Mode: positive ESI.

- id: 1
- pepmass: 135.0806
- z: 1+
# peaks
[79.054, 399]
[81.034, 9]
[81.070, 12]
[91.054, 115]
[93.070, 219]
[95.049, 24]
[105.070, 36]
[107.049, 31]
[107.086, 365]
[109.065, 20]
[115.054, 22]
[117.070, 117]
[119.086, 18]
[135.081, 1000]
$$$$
Composition C9H11O+; not identified further. Possibly formed in the source. (p = 1.00). It comes off at 3.9 min.
Assigned peaks: 79.054 = C6H7+ | 91.054 = C7H7+ | 93.070 = C7H9+ | 95.049 = C6H7O+ | 105.070 = C8H9+ | 107.049 = C7H7O+ | 107.086 = C8H11+ | 109.065 = C7H9O+ | 117.070 = C9H9+ | 135.081 = C9H11O+ precursor

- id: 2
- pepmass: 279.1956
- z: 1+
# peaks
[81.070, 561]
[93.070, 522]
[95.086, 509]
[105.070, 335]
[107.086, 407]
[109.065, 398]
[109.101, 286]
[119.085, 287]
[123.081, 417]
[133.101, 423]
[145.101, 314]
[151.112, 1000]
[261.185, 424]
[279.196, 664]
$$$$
Composition C17H27O3+; not identified further. (p = 1.00). It comes off at 4.3 min.
Assigned peaks: 81.070 = C6H9+ | 93.070 = C7H9+ | 95.086 = C7H11+ | 105.070 = C8H9+ | 107.086 = C8H11+ | 109.065 = C7H9O+ | 109.101 = C8H13+ | 119.085 = C9H11+ | 123.081 = C8H11O+ | 145.101 = C11H13+ | 151.112 = C10H15O+ | 261.185 = C17H25O2+ | 279.196 = C17H27O3+ precursor

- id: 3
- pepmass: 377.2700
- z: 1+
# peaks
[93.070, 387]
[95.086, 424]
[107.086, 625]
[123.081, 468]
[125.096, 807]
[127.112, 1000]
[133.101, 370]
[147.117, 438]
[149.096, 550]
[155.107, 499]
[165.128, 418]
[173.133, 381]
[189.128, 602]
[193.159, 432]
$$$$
The ion is best explained as C23H37O4+. It comes off at 4.5 min.
Assigned peaks: 93.070 = C7H9+ | 95.086 = C7H11+ | 107.086 = C8H11+ | 123.081 = C8H11O+ | 125.096 = C8H13O+ | 127.112 = C8H15O+ | 147.117 = C11H15+ | 149.096 = C10H13O+ | 155.107 = C9H15O2+ | 165.128 = C11H17O+ | 173.133 = C13H17+ | 189.128 = C13H17O+ | 193.159 = C13H21O+

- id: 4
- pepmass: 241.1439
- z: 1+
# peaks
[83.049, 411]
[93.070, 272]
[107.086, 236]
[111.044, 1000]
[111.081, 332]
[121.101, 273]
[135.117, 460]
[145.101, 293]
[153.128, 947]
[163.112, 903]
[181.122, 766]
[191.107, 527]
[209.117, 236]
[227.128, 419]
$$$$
C13H21O4+; most likely C13H20O4 as [M+H]+. No structure assigned. (p = 0.72). It comes off at 4.1 min.
Assigned peaks: 83.049 = C5H7O+ | 93.070 = C7H9+ | 107.086 = C8H11+ | 111.044 = C6H7O2+ | 111.081 = C7H11O+ | 121.101 = C9H13+ | 135.117 = C10H15+ | 145.101 = C11H13+ | 153.128 = C10H17O+ | 163.112 = C11H15O+ | 181.122 = C11H17O2+ | 191.107 = C12H15O2+ | 209.117 = C12H17O3+ | 227.128 = C12H19O4+
Possible structures for C13H20O4 [M+H]+ (probability): methyl 7-(3-hydroxy-5-oxocyclopenten-1-yl)heptanoate, COC(=O)CCCCCCC1=CC(O)CC1=O 0.09 | methyl 7-(2,5-dioxocyclopentyl)heptanoate, COC(=O)CCCCCCC1C(=O)CCC1=O 0.09 | methyl 7-(2-methyl-5-oxo-2H-furan-4-yl)heptanoate, COC(=O)CCCCCCC1=CC(C)OC1=O 0.04 | methyl 7-(4-hydroxy-5-oxocyclopenten-1-yl)heptanoate, COC(=O)CCCCCCC1=CCC(O)C1=O 0.04 | something else 0.74

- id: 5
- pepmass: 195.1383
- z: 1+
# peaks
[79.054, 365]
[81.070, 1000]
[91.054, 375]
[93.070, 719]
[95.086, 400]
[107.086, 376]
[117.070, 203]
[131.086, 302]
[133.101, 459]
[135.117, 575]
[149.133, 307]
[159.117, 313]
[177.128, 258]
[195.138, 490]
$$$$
Composition C12H19O2+; not identified further. (p = 1.00). It comes off at 4.1 min.
Assigned peaks: 79.054 = C6H7+ | 81.070 = C6H9+ | 91.054 = C7H7+ | 93.070 = C7H9+ | 95.086 = C7H11+ | 107.086 = C8H11+ | 117.070 = C9H9+ | 131.086 = C10H11+ | 135.117 = C10H15+ | 149.133 = C11H17+ | 159.117 = C12H15+ | 177.128 = C12H17O+ | 195.138 = C12H19O2+ precursor

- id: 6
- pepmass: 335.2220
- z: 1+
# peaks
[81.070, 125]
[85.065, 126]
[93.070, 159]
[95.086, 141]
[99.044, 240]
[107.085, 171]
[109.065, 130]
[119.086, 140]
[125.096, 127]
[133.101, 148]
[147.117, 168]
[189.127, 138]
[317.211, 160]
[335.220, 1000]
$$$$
Composition C20H31O4+; not identified further. (p = 1.00). It comes off at 4.3 min.
Assigned peaks: 81.070 = C6H9+ | 85.065 = C5H9O+ | 93.070 = C7H9+ | 95.086 = C7H11+ | 99.044 = C5H7O2+ | 107.085 = C8H11+ | 109.065 = C7H9O+ | 119.086 = C9H11+ | 125.096 = C8H13O+ | 147.117 = C11H15+ | 189.127 = C13H17O+ | 317.211 = C20H29O3+ | 335.220 = C20H31O4+ precursor

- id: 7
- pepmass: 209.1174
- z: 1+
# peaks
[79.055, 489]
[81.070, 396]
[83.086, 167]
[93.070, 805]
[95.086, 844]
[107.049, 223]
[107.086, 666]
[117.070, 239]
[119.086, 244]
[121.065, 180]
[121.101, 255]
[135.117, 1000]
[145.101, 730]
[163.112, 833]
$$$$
Level 3: related to the [M+H]+ ion of Dihydroactinidiolide, CC1(C)CCCC2(C)OC(=O)C=C12, with +CO (+27.9949 Da). Ion C12H17O3+, neutral C12H16O3. Treat the relationship as a lead only. It comes off at 4.6 min.
Assigned peaks: 79.055 = C6H7+ | 81.070 = C6H9+ | 93.070 = C7H9+ | 95.086 = C7H11+ | 107.049 = C7H7O+ | 107.086 = C8H11+ | 117.070 = C9H9+ | 119.086 = C9H11+ | 121.065 = C8H9O+ | 121.101 = C9H13+ | 135.117 = C10H15+ | 145.101 = C11H13+ | 163.112 = C11H15O+

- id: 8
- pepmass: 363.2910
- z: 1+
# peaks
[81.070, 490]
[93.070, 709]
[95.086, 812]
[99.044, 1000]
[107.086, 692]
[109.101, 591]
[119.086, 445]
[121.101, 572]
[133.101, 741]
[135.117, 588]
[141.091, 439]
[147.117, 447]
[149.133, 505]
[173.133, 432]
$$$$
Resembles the [M+H]+ spectrum of Androstane-3,17-diol (CC12CCC3C(CCC4CC(O)CCC43C)C1CCC2O, m/z 293.2475); the precursor differs by +C4H6O. That gives C23H38O3 ([M+H]+). Treat the relationship as a lead only. It comes off at 4.5 min.
Assigned peaks: 81.070 = C6H9+ | 93.070 = C7H9+ | 95.086 = C7H11+ | 107.086 = C8H11+ | 109.101 = C8H13+ | 119.086 = C9H11+ | 121.101 = C9H13+ | 135.117 = C10H15+ | 141.091 = C8H13O2+ | 147.117 = C11H15+ | 149.133 = C11H17+ | 173.133 = C13H17+

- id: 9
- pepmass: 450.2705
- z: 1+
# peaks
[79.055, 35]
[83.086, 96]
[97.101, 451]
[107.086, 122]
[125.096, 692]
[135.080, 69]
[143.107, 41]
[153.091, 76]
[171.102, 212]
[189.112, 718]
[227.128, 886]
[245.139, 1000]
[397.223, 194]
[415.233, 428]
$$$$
Best ion formula, uncertain: C21H40NO9+. It comes off at 4.3 min.
Assigned peaks: 83.086 = C6H11+ | 97.101 = C7H13+ | 107.086 = C8H11+ | 125.096 = C8H13O+ | 135.080 = C9H11O+ | 143.107 = C8H15O2+ | 153.091 = C9H13O2+ | 171.102 = C9H15O3+ | 189.112 = C9H17O4+ | 227.128 = C12H19O4+ | 245.139 = C12H21O5+ | 397.223 = C21H33O7+ | 415.233 = C21H35O8+

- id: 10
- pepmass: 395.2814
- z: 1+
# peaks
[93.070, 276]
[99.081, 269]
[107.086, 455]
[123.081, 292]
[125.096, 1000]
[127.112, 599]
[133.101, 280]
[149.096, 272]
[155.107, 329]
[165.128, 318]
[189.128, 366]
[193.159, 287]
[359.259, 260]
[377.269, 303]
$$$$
Composition C23H39O5+; not identified further. (p = 0.98). It comes off at 4.5 min.
Assigned peaks: 93.070 = C7H9+ | 99.081 = C6H11O+ | 107.086 = C8H11+ | 123.081 = C8H11O+ | 125.096 = C8H13O+ | 127.112 = C8H15O+ | 149.096 = C10H13O+ | 155.107 = C9H15O2+ | 165.128 = C11H17O+ | 189.128 = C13H17O+ | 193.159 = C13H21O+ | 359.259 = C23H35O3+ | 377.269 = C23H37O4+

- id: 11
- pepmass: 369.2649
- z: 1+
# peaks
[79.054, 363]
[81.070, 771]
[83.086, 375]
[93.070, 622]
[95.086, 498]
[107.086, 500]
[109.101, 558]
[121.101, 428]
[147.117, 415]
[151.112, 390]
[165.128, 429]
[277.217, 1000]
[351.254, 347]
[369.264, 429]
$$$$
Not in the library, but it fragments like MG 18:2 offset by +13.9793 = +O -H2. Likely C21H36O5, observed as [M+H]+. Treat the relationship as a lead only. It comes off at 4.0 min.
Assigned peaks: 79.054 = C6H7+ | 81.070 = C6H9+ | 83.086 = C6H11+ | 93.070 = C7H9+ | 95.086 = C7H11+ | 107.086 = C8H11+ | 109.101 = C8H13+ | 121.101 = C9H13+ | 147.117 = C11H15+ | 151.112 = C10H15O+ | 165.128 = C11H17O+ | 277.217 = C18H29O2+ | 351.254 = C21H35O4+ | 369.264 = C21H37O5+ precursor

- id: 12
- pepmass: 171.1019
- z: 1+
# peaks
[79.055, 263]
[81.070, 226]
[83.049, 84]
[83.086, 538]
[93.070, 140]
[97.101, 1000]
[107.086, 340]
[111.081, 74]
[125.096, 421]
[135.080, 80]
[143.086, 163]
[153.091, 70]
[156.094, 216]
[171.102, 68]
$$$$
Composition C9H15O3+; not identified further. (p = 1.00). It comes off at 3.9 min.
Assigned peaks: 79.055 = C6H7+ | 81.070 = C6H9+ | 83.049 = C5H7O+ | 83.086 = C6H11+ | 93.070 = C7H9+ | 97.101 = C7H13+ | 107.086 = C8H11+ | 111.081 = C7H11O+ | 125.096 = C8H13O+ | 135.080 = C9H11O+ | 153.091 = C9H13O2+ | 171.102 = C9H15O3+ precursor

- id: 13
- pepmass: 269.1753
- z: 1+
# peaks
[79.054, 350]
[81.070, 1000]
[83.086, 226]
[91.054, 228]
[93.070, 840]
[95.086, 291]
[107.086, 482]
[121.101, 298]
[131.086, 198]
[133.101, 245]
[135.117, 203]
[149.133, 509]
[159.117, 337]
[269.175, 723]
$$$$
Composition C15H25O4+; not identified further. (p = 1.00). It comes off at 3.9 min.
Assigned peaks: 79.054 = C6H7+ | 81.070 = C6H9+ | 83.086 = C6H11+ | 91.054 = C7H7+ | 93.070 = C7H9+ | 95.086 = C7H11+ | 107.086 = C8H11+ | 121.101 = C9H13+ | 131.086 = C10H11+ | 135.117 = C10H15+ | 149.133 = C11H17+ | 159.117 = C12H15+ | 269.175 = C15H25O4+ precursor

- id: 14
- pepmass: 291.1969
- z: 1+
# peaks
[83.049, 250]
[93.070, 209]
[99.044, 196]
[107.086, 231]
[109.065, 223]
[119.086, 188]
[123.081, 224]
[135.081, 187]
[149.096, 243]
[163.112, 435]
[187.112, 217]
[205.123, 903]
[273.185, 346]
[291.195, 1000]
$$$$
Composition C18H27O3+; not identified further. (p = 1.00). It comes off at 4.1 min.
Assigned peaks: 83.049 = C5H7O+ | 93.070 = C7H9+ | 99.044 = C5H7O2+ | 107.086 = C8H11+ | 109.065 = C7H9O+ | 119.086 = C9H11+ | 123.081 = C8H11O+ | 135.081 = C9H11O+ | 149.096 = C10H13O+ | 163.112 = C11H15O+ | 187.112 = C13H15O+ | 205.123 = C13H17O2+ | 273.185 = C18H25O2+ | 291.195 = C18H27O3+ precursor

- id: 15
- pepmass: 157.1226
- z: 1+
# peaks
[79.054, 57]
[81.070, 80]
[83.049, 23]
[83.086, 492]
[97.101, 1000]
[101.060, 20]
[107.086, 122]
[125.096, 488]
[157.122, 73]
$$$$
Composition C9H17O2+; not identified further. (p = 1.00). It comes off at 3.9 min.
Assigned peaks: 79.054 = C6H7+ | 81.070 = C6H9+ | 83.086 = C6H11+ | 97.101 = C7H13+ | 107.086 = C8H11+ | 125.096 = C8H13O+ | 157.122 = C9H17O2+ precursor

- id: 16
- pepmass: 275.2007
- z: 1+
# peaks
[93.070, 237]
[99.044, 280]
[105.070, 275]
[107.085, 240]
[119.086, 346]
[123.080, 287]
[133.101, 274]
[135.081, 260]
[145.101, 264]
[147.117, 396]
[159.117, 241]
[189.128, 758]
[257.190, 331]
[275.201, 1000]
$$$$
Composition C18H27O2+; not identified further. (p = 1.00). It comes off at 4.4 min.
Assigned peaks: 93.070 = C7H9+ | 99.044 = C5H7O2+ | 105.070 = C8H9+ | 107.085 = C8H11+ | 119.086 = C9H11+ | 123.080 = C8H11O+ | 135.081 = C9H11O+ | 145.101 = C11H13+ | 147.117 = C11H15+ | 159.117 = C12H15+ | 189.128 = C13H17O+ | 257.190 = C18H25O+ | 275.201 = C18H27O2+ precursor

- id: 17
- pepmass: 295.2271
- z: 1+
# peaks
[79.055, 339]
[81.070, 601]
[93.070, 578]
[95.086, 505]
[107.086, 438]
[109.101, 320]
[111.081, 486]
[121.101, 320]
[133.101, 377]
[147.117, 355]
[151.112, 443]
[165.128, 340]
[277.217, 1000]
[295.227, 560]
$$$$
Composition C18H31O3+; not identified further. (p = 1.00). It comes off at 4.1 min.
Assigned peaks: 79.055 = C6H7+ | 81.070 = C6H9+ | 93.070 = C7H9+ | 95.086 = C7H11+ | 107.086 = C8H11+ | 109.101 = C8H13+ | 111.081 = C7H11O+ | 121.101 = C9H13+ | 147.117 = C11H15+ | 151.112 = C10H15O+ | 165.128 = C11H17O+ | 277.217 = C18H29O2+ | 295.227 = C18H31O3+ precursor

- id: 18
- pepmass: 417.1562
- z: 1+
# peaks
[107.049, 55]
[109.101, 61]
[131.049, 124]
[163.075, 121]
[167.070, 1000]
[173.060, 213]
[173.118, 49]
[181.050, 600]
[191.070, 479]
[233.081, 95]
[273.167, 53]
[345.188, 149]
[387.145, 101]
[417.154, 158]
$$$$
Composition C22H25O8+; not identified further. (p = 1.00). It comes off at 3.9 min.
Assigned peaks: 107.049 = C7H7O+ | 109.101 = C8H13+ | 131.049 = C9H7O+ | 163.075 = C10H11O2+ | 167.070 = C9H11O3+ | 173.060 = C11H9O2+ | 173.118 = C9H17O3+ | 181.050 = C9H9O4+ | 191.070 = C11H11O3+ | 233.081 = C13H13O4+ | 387.145 = C21H23O7+ | 417.154 = C22H25O8+ precursor

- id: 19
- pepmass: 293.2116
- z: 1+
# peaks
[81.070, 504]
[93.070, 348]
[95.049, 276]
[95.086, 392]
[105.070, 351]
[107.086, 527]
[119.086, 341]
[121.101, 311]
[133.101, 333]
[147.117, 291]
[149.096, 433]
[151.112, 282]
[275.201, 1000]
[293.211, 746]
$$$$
Composition C18H29O3+; not identified further. (p = 1.00). It comes off at 4.0 min.
Assigned peaks: 81.070 = C6H9+ | 93.070 = C7H9+ | 95.049 = C6H7O+ | 95.086 = C7H11+ | 105.070 = C8H9+ | 107.086 = C8H11+ | 119.086 = C9H11+ | 121.101 = C9H13+ | 147.117 = C11H15+ | 149.096 = C10H13O+ | 151.112 = C10H15O+ | 275.201 = C18H27O2+ | 293.211 = C18H29O3+ precursor

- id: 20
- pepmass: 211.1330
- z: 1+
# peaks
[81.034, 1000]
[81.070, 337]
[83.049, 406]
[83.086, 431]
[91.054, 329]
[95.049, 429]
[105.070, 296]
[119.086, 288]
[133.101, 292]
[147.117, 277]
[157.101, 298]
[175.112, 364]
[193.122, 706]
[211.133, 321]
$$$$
Level 3: related to the [M+H-H2O]+ ion of Brassylic acid, O=C(O)CCCCCCCCCCCC(=O)O, with -CH4 (-16.0313 Da). Ion formula C12H19O3+. The scaffold is a hypothesis. It comes off at 4.4 min.
Assigned peaks: 81.034 = C5H5O+ | 81.070 = C6H9+ | 83.049 = C5H7O+ | 83.086 = C6H11+ | 91.054 = C7H7+ | 95.049 = C6H7O+ | 105.070 = C8H9+ | 119.086 = C9H11+ | 147.117 = C11H15+ | 157.101 = C12H13+ | 175.112 = C12H15O+ | 193.122 = C12H17O2+ | 211.133 = C12H19O3+ precursor

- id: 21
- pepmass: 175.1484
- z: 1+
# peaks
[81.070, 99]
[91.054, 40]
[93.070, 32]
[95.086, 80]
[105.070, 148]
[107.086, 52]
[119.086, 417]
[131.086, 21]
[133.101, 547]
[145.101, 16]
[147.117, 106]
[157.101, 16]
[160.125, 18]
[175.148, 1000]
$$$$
Composition C13H19+; not identified further. (p = 1.00). It comes off at 3.9 min.
Assigned peaks: 81.070 = C6H9+ | 91.054 = C7H7+ | 93.070 = C7H9+ | 95.086 = C7H11+ | 105.070 = C8H9+ | 107.086 = C8H11+ | 119.086 = C9H11+ | 147.117 = C11H15+ | 175.148 = C13H19+ precursor

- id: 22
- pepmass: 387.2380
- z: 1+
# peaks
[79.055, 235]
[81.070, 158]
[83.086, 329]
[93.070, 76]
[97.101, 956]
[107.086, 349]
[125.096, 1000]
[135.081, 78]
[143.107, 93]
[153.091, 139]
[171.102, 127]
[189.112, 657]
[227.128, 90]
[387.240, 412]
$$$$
Composition C20H35O7+; not identified further. (p = 0.97). It comes off at 4.1 min.
Assigned peaks: 79.055 = C6H7+ | 81.070 = C6H9+ | 83.086 = C6H11+ | 93.070 = C7H9+ | 97.101 = C7H13+ | 107.086 = C8H11+ | 125.096 = C8H13O+ | 135.081 = C9H11O+ | 143.107 = C8H15O2+ | 153.091 = C9H13O2+ | 171.102 = C9H15O3+ | 189.112 = C9H17O4+ | 227.128 = C12H19O4+ | 387.240 = C20H35O7+ precursor

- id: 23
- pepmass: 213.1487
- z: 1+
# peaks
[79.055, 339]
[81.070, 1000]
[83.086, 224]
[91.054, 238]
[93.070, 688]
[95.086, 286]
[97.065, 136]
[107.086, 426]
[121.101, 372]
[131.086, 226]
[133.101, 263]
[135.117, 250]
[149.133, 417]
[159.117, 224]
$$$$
Composition C12H21O3+; not identified further. (p = 1.00). It comes off at 4.2 min.
Assigned peaks: 79.055 = C6H7+ | 81.070 = C6H9+ | 83.086 = C6H11+ | 91.054 = C7H7+ | 93.070 = C7H9+ | 95.086 = C7H11+ | 97.065 = C6H9O+ | 107.086 = C8H11+ | 121.101 = C9H13+ | 131.086 = C10H11+ | 135.117 = C10H15+ | 149.133 = C11H17+ | 159.117 = C12H15+

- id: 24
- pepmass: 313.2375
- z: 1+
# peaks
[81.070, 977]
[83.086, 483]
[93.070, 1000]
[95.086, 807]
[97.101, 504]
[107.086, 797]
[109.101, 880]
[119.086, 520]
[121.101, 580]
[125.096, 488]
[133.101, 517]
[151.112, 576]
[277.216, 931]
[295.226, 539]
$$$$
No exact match. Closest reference: FA 18:2;O3 ([M+H-H2O]+ 311.2217), shifted by +2.0157 (+H2). Ion formula C18H33O4+. Treat the relationship as a lead only. It comes off at 4.2 min.
Assigned peaks: 81.070 = C6H9+ | 83.086 = C6H11+ | 93.070 = C7H9+ | 95.086 = C7H11+ | 97.101 = C7H13+ | 107.086 = C8H11+ | 109.101 = C8H13+ | 119.086 = C9H11+ | 121.101 = C9H13+ | 125.096 = C8H13O+ | 151.112 = C10H15O+ | 277.216 = C18H29O2+ | 295.226 = C18H31O3+

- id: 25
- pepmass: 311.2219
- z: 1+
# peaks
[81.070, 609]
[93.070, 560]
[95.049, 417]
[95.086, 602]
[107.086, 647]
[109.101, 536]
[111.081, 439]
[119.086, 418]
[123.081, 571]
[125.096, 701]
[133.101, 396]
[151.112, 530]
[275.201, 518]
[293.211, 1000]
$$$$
Composition C18H31O4+; not identified further. (p = 1.00). It comes off at 4.5 min.
Assigned peaks: 81.070 = C6H9+ | 93.070 = C7H9+ | 95.049 = C6H7O+ | 95.086 = C7H11+ | 107.086 = C8H11+ | 109.101 = C8H13+ | 111.081 = C7H11O+ | 119.086 = C9H11+ | 123.081 = C8H11O+ | 125.096 = C8H13O+ | 151.112 = C10H15O+ | 275.201 = C18H27O2+ | 293.211 = C18H29O3+

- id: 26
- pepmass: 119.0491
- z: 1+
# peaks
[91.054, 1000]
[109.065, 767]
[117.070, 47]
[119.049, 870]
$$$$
Composition C8H7O+; not identified further. (p = 1.00). It comes off at 4.2 min.
Assigned peaks: 91.054 = C7H7+ | 119.049 = C8H7O+ precursor

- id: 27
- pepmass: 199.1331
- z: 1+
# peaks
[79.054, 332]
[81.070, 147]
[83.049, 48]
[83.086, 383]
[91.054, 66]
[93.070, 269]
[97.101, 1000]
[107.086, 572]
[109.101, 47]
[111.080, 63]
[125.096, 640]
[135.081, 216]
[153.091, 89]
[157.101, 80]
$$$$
Composition C11H19O3+; not identified further. (p = 1.00). It comes off at 4.3 min.
Assigned peaks: 79.054 = C6H7+ | 81.070 = C6H9+ | 83.049 = C5H7O+ | 83.086 = C6H11+ | 91.054 = C7H7+ | 93.070 = C7H9+ | 97.101 = C7H13+ | 107.086 = C8H11+ | 109.101 = C8H13+ | 111.080 = C7H11O+ | 125.096 = C8H13O+ | 135.081 = C9H11O+ | 153.091 = C9H13O2+

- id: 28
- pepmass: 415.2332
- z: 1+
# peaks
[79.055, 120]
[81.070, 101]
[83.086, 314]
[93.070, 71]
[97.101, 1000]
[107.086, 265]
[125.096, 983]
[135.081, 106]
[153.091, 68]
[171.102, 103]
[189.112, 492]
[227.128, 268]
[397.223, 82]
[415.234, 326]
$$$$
Composition C21H35O8+; not identified further. Possibly formed in the source. (p = 0.94). It comes off at 4.3 min.
Assigned peaks: 79.055 = C6H7+ | 81.070 = C6H9+ | 83.086 = C6H11+ | 93.070 = C7H9+ | 97.101 = C7H13+ | 107.086 = C8H11+ | 125.096 = C8H13O+ | 135.081 = C9H11O+ | 153.091 = C9H13O2+ | 171.102 = C9H15O3+ | 189.112 = C9H17O4+ | 227.128 = C12H19O4+ | 397.223 = C21H33O7+ | 415.234 = C21H35O8+ precursor

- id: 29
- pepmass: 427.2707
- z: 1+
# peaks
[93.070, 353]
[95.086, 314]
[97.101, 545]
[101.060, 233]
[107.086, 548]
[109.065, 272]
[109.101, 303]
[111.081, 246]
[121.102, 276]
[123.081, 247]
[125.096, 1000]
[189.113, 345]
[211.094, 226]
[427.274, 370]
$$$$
Formula C23H38O7 ([M+H]+), rings plus double bonds: 5. No structure assigned. It comes off at 4.1 min.
Assigned peaks: 93.070 = C7H9+ | 95.086 = C7H11+ | 97.101 = C7H13+ | 101.060 = C5H9O2+ | 107.086 = C8H11+ | 109.065 = C7H9O+ | 109.101 = C8H13+ | 111.081 = C7H11O+ | 121.102 = C9H13+ | 123.081 = C8H11O+ | 125.096 = C8H13O+ | 189.113 = C9H17O4+ | 427.274 = C23H39O7+ precursor

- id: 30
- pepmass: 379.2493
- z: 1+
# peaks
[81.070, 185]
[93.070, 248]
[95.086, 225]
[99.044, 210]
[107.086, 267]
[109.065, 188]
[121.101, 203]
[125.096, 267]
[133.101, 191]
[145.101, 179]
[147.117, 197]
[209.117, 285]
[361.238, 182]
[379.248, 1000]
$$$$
C22H35O5+; most likely C22H34O5 as [M+H]+. No structure assigned. (p = 0.82). It comes off at 4.3 min.
Assigned peaks: 81.070 = C6H9+ | 93.070 = C7H9+ | 95.086 = C7H11+ | 99.044 = C5H7O2+ | 107.086 = C8H11+ | 109.065 = C7H9O+ | 121.101 = C9H13+ | 125.096 = C8H13O+ | 145.101 = C11H13+ | 147.117 = C11H15+ | 209.117 = C12H17O3+ | 361.238 = C22H33O4+ | 379.248 = C22H35O5+ precursor

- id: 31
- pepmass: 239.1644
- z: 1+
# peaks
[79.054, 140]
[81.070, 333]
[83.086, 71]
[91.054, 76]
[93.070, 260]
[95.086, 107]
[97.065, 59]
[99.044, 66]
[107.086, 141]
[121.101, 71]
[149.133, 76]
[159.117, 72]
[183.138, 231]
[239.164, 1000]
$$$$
Composition C14H23O3+; not identified further. (p = 1.00). It comes off at 4.2 min.
Assigned peaks: 79.054 = C6H7+ | 81.070 = C6H9+ | 83.086 = C6H11+ | 91.054 = C7H7+ | 93.070 = C7H9+ | 95.086 = C7H11+ | 97.065 = C6H9O+ | 99.044 = C5H7O2+ | 107.086 = C8H11+ | 121.101 = C9H13+ | 149.133 = C11H17+ | 159.117 = C12H15+ | 183.138 = C11H19O2+ | 239.164 = C14H23O3+ precursor

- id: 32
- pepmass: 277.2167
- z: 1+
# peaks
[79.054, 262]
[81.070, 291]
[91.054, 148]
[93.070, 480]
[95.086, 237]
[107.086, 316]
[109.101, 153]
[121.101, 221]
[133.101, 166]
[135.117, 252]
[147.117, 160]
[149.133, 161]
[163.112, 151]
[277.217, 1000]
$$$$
Composition C18H29O2+; not identified further. (p = 1.00). It comes off at 4.1 min.
Assigned peaks: 79.054 = C6H7+ | 81.070 = C6H9+ | 91.054 = C7H7+ | 93.070 = C7H9+ | 95.086 = C7H11+ | 107.086 = C8H11+ | 109.101 = C8H13+ | 121.101 = C9H13+ | 135.117 = C10H15+ | 147.117 = C11H15+ | 149.133 = C11H17+ | 163.112 = C11H15O+ | 277.217 = C18H29O2+ precursor

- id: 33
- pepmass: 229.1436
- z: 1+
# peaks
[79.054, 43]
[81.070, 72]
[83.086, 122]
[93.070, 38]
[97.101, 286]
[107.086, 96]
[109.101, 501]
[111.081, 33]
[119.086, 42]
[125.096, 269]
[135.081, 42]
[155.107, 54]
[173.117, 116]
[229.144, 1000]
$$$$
Composition C12H21O4+; not identified further. (p = 1.00). It comes off at 4.0 min.
Assigned peaks: 79.054 = C6H7+ | 81.070 = C6H9+ | 83.086 = C6H11+ | 93.070 = C7H9+ | 97.101 = C7H13+ | 107.086 = C8H11+ | 109.101 = C8H13+ | 111.081 = C7H11O+ | 119.086 = C9H11+ | 125.096 = C8H13O+ | 135.081 = C9H11O+ | 155.107 = C9H15O2+ | 173.117 = C9H17O3+ | 229.144 = C12H21O4+ precursor

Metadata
Species named by the depositors: Homo sapiens
MS platform: Q Exactive
Study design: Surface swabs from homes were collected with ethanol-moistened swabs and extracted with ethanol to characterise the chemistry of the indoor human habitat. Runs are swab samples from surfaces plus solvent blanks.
Extract: ethanol
Setting: house
Material: surface swab
Study: Homechem LCMS data
